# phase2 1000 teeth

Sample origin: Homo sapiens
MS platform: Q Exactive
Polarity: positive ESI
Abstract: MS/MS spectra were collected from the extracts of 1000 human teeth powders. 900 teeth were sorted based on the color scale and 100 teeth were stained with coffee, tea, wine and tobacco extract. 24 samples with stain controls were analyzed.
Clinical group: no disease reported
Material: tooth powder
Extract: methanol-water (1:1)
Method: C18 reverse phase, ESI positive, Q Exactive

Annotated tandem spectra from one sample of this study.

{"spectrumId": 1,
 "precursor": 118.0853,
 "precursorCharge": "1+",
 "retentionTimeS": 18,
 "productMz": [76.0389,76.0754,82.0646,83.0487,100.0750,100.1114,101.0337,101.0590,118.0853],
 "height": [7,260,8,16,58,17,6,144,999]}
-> Fragment formulas: 101.0590 C5H9O2+, 76.0754 C3H10NO+. Ion formula C5H12NO2+; adduct and structure open.

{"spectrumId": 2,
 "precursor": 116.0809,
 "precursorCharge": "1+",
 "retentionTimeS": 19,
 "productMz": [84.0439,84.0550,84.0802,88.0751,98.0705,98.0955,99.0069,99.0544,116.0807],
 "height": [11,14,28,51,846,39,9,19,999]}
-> Ion C4H10N3O+, likely [M+H]+ of C4H9N3O; structure open.

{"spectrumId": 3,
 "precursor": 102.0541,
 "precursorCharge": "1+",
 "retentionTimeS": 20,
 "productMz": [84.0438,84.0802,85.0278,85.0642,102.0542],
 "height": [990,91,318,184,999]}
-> Assigned ions: 85.0278 C4H5O2+, 84.0438 C4H6NO+. Ion C4H8NO2+, likely [M+H]+ of C4H7NO2; structure open.
Structure candidates, most likely first: .gamma.-Amino-.beta.-hydroxybutyric acid, NCC(O)CC(=O)O as [M+H-H2O]+, p=0.06; 4-(aminomethyl)oxetan-2-one, NCC1CC(=O)O1 as [M+H]+, p=0.04; C=C(O)CC(N)=O as [M+H]+ (in silico), p=0.03; none of these, p=0.87

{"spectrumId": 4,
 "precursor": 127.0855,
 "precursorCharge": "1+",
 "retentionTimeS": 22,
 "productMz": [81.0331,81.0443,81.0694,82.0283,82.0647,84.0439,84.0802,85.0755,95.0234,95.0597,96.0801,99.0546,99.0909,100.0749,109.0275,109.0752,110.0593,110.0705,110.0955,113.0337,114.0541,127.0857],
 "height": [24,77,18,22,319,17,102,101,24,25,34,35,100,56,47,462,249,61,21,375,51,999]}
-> Fragments: 110.0593 C6H8NO+, 109.0752 C6H9N2+, 84.0802 C5H10N+, 82.0647 C5H8N+. Ion formula C6H11N2O+; adduct and structure open.

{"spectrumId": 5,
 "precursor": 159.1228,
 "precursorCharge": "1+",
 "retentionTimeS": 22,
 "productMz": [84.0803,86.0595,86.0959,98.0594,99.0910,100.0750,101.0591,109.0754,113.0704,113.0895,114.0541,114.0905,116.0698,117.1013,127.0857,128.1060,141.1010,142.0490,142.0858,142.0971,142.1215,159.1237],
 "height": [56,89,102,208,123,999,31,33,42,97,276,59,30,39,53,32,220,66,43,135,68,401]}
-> Ion C6H15N4O+, likely [M+H]+ of C6H14N4O; structure open.
